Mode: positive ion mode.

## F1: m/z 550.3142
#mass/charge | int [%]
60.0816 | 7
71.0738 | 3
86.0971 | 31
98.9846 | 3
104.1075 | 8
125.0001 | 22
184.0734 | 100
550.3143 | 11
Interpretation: Ion formula C26H49NO9P+; adduct and structure open. Class: Glycerophospholipids. Collision energy 27.5.
Peak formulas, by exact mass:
60.0816 C3H10N+
86.0971 C5H12N+
104.1075 C5H14NO+
125.0001 C2H6O4P+
184.0734 C5H15NO4P+
550.3143 C26H49NO9P+ (precursor)

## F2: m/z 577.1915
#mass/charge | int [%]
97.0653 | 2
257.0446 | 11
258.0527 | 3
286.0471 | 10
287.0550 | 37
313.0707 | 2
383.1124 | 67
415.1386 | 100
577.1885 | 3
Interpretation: Ion formula C28H33O13+; adduct and structure open. Class: Flavonoids. Collision energy 27.5.
Peak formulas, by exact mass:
257.0446 C14H9O5+
287.0550 C15H11O6+
383.1124 C21H19O7+ (loss of C7H14O6)
415.1386 C22H23O8+ (loss of C6H10O5)
577.1885 C28H33O13+ (precursor)

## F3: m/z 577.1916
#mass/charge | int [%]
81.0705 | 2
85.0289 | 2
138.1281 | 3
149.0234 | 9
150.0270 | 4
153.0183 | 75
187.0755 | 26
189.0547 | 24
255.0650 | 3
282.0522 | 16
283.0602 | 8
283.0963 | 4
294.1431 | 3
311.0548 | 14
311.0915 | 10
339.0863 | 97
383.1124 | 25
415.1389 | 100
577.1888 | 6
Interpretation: Ion formula C28H33O13+; adduct and structure open. Collision energy 27.5.
Peak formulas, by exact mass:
149.0234 C8H5O3+
153.0183 C7H5O4+
187.0755 C12H11O2+
189.0547 C11H9O3+
282.0522 C16H10O5+•
283.0602 C16H11O5+
311.0915 C18H15O5+
339.0863 C19H15O6+
383.1124 C21H19O7+ (loss of C7H14O6)
415.1389 C22H23O8+ (loss of C6H10O5)
577.1888 C28H33O13+ (precursor)

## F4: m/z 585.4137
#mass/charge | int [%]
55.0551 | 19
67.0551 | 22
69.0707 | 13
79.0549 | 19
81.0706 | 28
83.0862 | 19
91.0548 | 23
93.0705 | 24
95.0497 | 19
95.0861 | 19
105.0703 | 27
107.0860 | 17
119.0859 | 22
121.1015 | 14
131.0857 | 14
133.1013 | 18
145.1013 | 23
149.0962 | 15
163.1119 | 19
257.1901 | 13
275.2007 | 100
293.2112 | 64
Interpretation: Ion formula C36H57O6+; adduct and structure open. Collision energy 27.5.
Peak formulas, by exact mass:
55.0551 C4H7+
67.0551 C5H7+
69.0707 C5H9+
79.0549 C6H7+
81.0706 C6H9+
83.0862 C6H11+
91.0548 C7H7+
93.0705 C7H9+
95.0497 C6H7O+
95.0861 C7H11+
105.0703 C8H9+
107.0860 C8H11+
119.0859 C9H11+
121.1015 C9H13+
131.0857 C10H11+
133.1013 C10H13+
145.1013 C11H13+
149.0962 C10H13O+
163.1119 C11H15O+
257.1901 C18H25O+
275.2007 C18H27O2+
293.2112 C18H29O3+

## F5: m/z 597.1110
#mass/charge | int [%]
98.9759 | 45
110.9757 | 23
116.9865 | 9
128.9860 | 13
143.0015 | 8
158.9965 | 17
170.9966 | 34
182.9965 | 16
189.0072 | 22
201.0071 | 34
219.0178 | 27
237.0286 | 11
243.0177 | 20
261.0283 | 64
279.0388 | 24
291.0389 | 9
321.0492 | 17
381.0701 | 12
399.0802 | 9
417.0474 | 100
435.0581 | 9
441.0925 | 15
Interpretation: No confident match or formula. Collision energy 27.5.

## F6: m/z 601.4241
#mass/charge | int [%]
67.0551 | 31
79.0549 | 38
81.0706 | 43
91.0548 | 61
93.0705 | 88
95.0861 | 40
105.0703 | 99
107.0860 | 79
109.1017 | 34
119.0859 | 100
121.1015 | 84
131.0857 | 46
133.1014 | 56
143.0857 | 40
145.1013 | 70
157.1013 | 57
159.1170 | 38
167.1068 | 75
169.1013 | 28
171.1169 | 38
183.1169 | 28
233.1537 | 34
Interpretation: Ion formula C40H57O4+; adduct and structure open. Class: Prenol lipids. Collision energy 27.5.
Peak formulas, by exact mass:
67.0551 C5H7+
79.0549 C6H7+
81.0706 C6H9+
91.0548 C7H7+
93.0705 C7H9+
95.0861 C7H11+
105.0703 C8H9+
107.0860 C8H11+
109.1017 C8H13+
119.0859 C9H11+
121.1015 C9H13+
131.0857 C10H11+
133.1014 C10H13+
143.0857 C11H11+
145.1013 C11H13+
157.1013 C12H13+
159.1170 C12H15+
167.1068 C10H15O2+
169.1013 C13H13+
171.1169 C13H15+
183.1169 C14H15+
233.1537 C15H21O2+

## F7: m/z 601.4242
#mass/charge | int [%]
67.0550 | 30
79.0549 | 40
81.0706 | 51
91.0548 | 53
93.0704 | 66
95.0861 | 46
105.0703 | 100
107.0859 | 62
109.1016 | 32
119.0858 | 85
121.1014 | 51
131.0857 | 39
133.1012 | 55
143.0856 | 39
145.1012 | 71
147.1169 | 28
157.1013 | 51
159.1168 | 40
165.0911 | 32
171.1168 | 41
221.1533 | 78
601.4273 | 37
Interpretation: Ion formula C40H57O4+; adduct and structure open. Collision energy 27.5.
Peak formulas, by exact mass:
67.0550 C5H7+
79.0549 C6H7+
81.0706 C6H9+
91.0548 C7H7+
93.0704 C7H9+
95.0861 C7H11+
105.0703 C8H9+
107.0859 C8H11+
109.1016 C8H13+
119.0858 C9H11+
121.1014 C9H13+
131.0857 C10H11+
133.1012 C10H13+
143.0856 C11H11+
145.1012 C11H13+
147.1169 C11H15+
157.1013 C12H13+
159.1168 C12H15+
165.0911 C10H13O2+
171.1168 C13H15+
221.1533 C14H21O2+
601.4273 C40H57O4+ (precursor)

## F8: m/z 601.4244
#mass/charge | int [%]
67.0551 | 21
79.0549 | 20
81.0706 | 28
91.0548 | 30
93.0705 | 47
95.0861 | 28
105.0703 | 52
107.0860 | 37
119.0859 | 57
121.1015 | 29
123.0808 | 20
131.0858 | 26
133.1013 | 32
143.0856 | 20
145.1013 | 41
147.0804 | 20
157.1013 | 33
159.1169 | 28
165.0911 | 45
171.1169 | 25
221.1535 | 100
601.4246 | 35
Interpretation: Ion formula C40H57O4+; adduct and structure open. Collision energy 27.5.
Peak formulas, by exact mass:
67.0551 C5H7+
79.0549 C6H7+
81.0706 C6H9+
91.0548 C7H7+
93.0705 C7H9+
95.0861 C7H11+
105.0703 C8H9+
107.0860 C8H11+
119.0859 C9H11+
121.1015 C9H13+
123.0808 C8H11O+
131.0858 C10H11+
133.1013 C10H13+
143.0856 C11H11+
145.1013 C11H13+
147.0804 C10H11O+
157.1013 C12H13+
159.1169 C12H15+
165.0911 C10H13O2+
171.1169 C13H15+
221.1535 C14H21O2+
601.4246 C40H57O4+ (precursor)

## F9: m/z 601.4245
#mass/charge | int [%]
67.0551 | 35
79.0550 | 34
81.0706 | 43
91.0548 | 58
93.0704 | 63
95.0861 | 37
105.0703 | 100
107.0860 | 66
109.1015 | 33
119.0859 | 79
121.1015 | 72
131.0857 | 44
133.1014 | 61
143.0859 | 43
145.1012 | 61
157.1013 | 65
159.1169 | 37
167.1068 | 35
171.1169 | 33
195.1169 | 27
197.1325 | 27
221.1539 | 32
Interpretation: Ion formula C40H57O4+; adduct and structure open. Class: Prenol lipids. Collision energy 27.5.
Peak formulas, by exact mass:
67.0551 C5H7+
79.0550 C6H7+
81.0706 C6H9+
91.0548 C7H7+
93.0704 C7H9+
95.0861 C7H11+
105.0703 C8H9+
107.0860 C8H11+
109.1015 C8H13+
119.0859 C9H11+
121.1015 C9H13+
131.0857 C10H11+
133.1014 C10H13+
143.0859 C11H11+
145.1012 C11H13+
157.1013 C12H13+
159.1169 C12H15+
167.1068 C10H15O2+
171.1169 C13H15+
195.1169 C15H15+
197.1325 C15H17+
221.1539 C14H21O2+

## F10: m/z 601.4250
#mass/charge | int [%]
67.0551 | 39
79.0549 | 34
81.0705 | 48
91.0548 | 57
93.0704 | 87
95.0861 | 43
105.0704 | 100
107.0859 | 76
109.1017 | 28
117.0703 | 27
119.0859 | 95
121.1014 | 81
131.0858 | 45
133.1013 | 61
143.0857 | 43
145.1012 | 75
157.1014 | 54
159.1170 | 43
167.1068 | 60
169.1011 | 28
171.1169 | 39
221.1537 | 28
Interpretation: Ion formula C40H57O4+; adduct and structure open. Class: Prenol lipids. Collision energy 27.5.
Peak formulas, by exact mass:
67.0551 C5H7+
79.0549 C6H7+
81.0705 C6H9+
91.0548 C7H7+
93.0704 C7H9+
95.0861 C7H11+
105.0704 C8H9+
107.0859 C8H11+
109.1017 C8H13+
117.0703 C9H9+
119.0859 C9H11+
121.1014 C9H13+
131.0858 C10H11+
133.1013 C10H13+
143.0857 C11H11+
145.1012 C11H13+
157.1014 C12H13+
159.1170 C12H15+
167.1068 C10H15O2+
169.1011 C13H13+
171.1169 C13H15+
221.1537 C14H21O2+

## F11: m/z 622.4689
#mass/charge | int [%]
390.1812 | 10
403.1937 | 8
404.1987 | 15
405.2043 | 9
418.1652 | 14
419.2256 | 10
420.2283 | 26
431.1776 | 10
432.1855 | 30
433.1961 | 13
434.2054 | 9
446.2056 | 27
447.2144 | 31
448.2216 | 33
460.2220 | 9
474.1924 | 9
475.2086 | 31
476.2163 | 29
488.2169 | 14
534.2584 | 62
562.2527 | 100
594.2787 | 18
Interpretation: No confident match or formula. Collision energy 27.5.

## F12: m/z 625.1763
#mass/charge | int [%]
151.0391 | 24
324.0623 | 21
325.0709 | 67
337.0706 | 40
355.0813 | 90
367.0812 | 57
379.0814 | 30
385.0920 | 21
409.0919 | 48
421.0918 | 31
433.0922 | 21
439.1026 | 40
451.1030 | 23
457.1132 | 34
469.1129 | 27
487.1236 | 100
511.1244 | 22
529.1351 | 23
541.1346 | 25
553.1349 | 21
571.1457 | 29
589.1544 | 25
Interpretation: Ion formula C28H33O16+; adduct and structure open. Collision energy 27.5.
Peak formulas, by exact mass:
151.0391 C8H7O3+
325.0709 C18H13O6+
337.0706 C19H13O6+
355.0813 C19H15O7+
367.0812 C20H15O7+
385.0920 C20H17O8+
457.1132 C23H21O10+ (loss of C5H12O6)
487.1236 C24H23O11+ (loss of C4H10O5)
511.1244 C26H23O11+ (loss of C2H10O5)
529.1351 C26H25O12+ (loss of C2H8O4)
541.1346 C27H25O12+ (loss of CH8O4)
553.1349 C28H25O12+ (loss of H8O4)
571.1457 C28H27O13+ (loss of 3 H2O)

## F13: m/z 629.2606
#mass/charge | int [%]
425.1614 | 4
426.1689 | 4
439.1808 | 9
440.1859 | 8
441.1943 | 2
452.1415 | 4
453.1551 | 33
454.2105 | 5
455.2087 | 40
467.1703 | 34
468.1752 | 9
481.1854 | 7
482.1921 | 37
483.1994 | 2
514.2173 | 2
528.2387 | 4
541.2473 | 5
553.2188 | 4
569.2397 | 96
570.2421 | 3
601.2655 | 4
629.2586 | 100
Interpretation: No confident match or formula. Collision energy 27.5.

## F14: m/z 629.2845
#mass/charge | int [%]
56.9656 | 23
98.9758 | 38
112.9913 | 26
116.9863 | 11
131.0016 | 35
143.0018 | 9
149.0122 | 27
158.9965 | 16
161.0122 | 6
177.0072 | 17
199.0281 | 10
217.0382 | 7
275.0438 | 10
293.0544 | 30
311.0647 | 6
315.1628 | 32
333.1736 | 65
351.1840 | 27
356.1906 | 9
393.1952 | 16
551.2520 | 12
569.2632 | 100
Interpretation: Unassigned. Collision energy 27.5.

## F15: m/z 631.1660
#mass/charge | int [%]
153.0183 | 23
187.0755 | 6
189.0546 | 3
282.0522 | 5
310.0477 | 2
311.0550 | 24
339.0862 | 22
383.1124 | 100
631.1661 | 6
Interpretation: No annotation. Collision energy 27.5.

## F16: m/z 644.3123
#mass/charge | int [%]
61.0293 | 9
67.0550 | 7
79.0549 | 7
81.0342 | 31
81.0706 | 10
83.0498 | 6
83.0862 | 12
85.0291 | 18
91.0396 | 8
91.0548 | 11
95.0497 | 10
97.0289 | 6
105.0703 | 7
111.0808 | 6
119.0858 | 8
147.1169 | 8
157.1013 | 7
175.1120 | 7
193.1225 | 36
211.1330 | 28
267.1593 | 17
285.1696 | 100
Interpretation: Likely formula C27H46O16 ([M+NH4]+, ion C27H50NO16+). Collision energy 27.5.
Peak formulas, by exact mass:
61.0293 C2H5O2+
67.0550 C5H7+
79.0549 C6H7+
81.0342 C5H5O+
81.0706 C6H9+
83.0498 C5H7O+
83.0862 C6H11+
85.0291 C4H5O2+
91.0396 C3H7O3+
91.0548 C7H7+
95.0497 C6H7O+
97.0289 C5H5O2+
105.0703 C8H9+
111.0808 C7H11O+
119.0858 C9H11+
147.1169 C11H15+
157.1013 C12H13+
175.1120 C12H15O+
193.1225 C12H17O2+
211.1330 C12H19O3+
267.1593 C15H23O4+
285.1696 C15H25O5+

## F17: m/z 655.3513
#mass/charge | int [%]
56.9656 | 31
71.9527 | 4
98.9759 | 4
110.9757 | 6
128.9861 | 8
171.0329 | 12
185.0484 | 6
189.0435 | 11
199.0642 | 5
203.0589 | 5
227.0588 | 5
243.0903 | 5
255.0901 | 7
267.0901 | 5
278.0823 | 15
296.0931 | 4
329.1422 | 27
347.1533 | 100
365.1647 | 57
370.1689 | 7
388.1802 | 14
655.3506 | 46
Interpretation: Unassigned. Collision energy 27.5.

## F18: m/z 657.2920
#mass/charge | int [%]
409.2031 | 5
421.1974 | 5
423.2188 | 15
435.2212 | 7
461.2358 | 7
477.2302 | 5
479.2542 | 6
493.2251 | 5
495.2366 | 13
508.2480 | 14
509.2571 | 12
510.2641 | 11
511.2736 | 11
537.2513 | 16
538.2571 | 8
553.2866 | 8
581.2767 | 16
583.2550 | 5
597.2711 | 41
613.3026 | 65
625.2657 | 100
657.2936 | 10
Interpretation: Likely formula C36H40N4O8 ([M+H]+, ion C36H41N4O8+). Class: Tetrapyrroles and derivatives. Collision energy 27.5.
Peak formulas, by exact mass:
461.2358 C30H29N4O+ (loss of C6H12O7)
477.2302 C30H29N4O2+ (loss of C6H12O6)
479.2542 C28H35N2O5+ (loss of C8H6N2O3)
495.2366 C27H33N3O6+•
509.2571 C31H33N4O3+ (loss of C5H8O5)
538.2571 C29H36N3O7+ (loss of C7H5NO)
581.2767 C34H37N4O5+ (loss of C2H4O3)
583.2550 C33H35N4O6+ (loss of C3H6O2)
597.2711 C34H37N4O6+ (loss of C2H4O2)
613.3026 C35H41N4O6+ (loss of CO2)
625.2657 C35H37N4O7+ (loss of CH4O)
657.2936 C36H41N4O8+ (precursor)

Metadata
Source given for the study: Boehmeria nivea
Acquired on: Q Exactive
Title: Reference metabolome of Boehmeria nivea, several tissues, redundant spectra removed
